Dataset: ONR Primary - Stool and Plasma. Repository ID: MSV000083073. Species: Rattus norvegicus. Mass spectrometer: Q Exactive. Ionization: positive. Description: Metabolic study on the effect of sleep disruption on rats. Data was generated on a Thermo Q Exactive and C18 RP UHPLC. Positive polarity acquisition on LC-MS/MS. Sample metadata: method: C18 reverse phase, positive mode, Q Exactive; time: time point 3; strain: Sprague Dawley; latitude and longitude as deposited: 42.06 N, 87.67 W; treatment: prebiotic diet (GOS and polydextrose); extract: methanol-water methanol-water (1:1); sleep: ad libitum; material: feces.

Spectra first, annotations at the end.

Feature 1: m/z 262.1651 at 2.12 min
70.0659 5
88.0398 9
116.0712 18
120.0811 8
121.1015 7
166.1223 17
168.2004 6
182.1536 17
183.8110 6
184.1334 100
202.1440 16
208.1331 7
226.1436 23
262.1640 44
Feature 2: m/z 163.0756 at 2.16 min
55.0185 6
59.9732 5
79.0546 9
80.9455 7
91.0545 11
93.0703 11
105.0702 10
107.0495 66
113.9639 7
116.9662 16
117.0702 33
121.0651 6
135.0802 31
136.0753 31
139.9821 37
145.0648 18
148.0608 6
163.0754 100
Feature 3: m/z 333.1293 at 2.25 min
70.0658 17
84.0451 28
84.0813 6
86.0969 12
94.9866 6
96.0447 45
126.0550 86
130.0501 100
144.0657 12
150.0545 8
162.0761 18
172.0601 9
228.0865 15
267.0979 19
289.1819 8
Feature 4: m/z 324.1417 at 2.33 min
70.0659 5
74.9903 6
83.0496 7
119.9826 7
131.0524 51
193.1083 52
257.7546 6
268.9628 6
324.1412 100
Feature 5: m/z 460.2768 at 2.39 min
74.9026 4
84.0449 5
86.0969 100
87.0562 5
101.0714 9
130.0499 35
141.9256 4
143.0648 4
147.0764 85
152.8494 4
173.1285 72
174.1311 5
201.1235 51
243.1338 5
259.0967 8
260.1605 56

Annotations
1 (262.1651): Likely formula C12H23NO5 ([M+H]+, ion C12H24NO5+).
Peaks: 70.0659 C4H8N+; 88.0398 C3H6NO2+; 116.0712 C5H10NO2+; 120.0811 C8H10N+; 121.1015 C9H13+; 166.1223 C10H16NO+; 182.1536 C11H20NO+; 184.1334 C10H18NO2+; 202.1440 C10H20NO3+; 208.1331 C12H18NO2+; 226.1436 C12H20NO3+; 262.1640 C12H24NO5+ (precursor)
2 (163.0756): The ion is C10H11O2+.
Peaks: 55.0185 C3H3O+; 79.0546 C6H7+; 91.0545 C7H7+; 93.0703 C7H9+; 105.0702 C8H9+; 107.0495 C7H7O+; 117.0702 C9H9+; 121.0651 C8H9O+; 135.0802 C9H11O+; 145.0648 C10H9O+; 163.0754 C10H11O2+ (precursor)
3 (333.1293): Ion formula probably C13H21N2O8+.
Peaks: 70.0658 C4H8N+; 84.0451 C4H6NO+; 84.0813 C5H10N+; 86.0969 C5H12N+; 96.0447 C5H6NO+; 126.0550 C6H8NO2+; 130.0501 C5H8NO3+; 144.0657 C6H10NO3+; 150.0545 C8H8NO2+; 162.0761 C6H12NO4+; 172.0601 C7H10NO4+; 228.0865 C10H14NO5+; 267.0979 C12H15N2O5+
4 (324.1417): Unassigned.
5 (460.2768): Likely formula C20H37N5O7 ([M+H]+, ion C20H38N5O7+).
Peaks: 84.0449 C4H6NO+; 86.0969 C5H12N+; 87.0562 C3H7N2O+; 101.0714 C4H9N2O+; 130.0499 C5H8NO3+; 147.0764 C5H11N2O3+; 173.1285 C8H17N2O2+; 201.1235 C9H17N2O3+; 243.1338 C11H19N2O4+; 260.1605 C11H22N3O4+
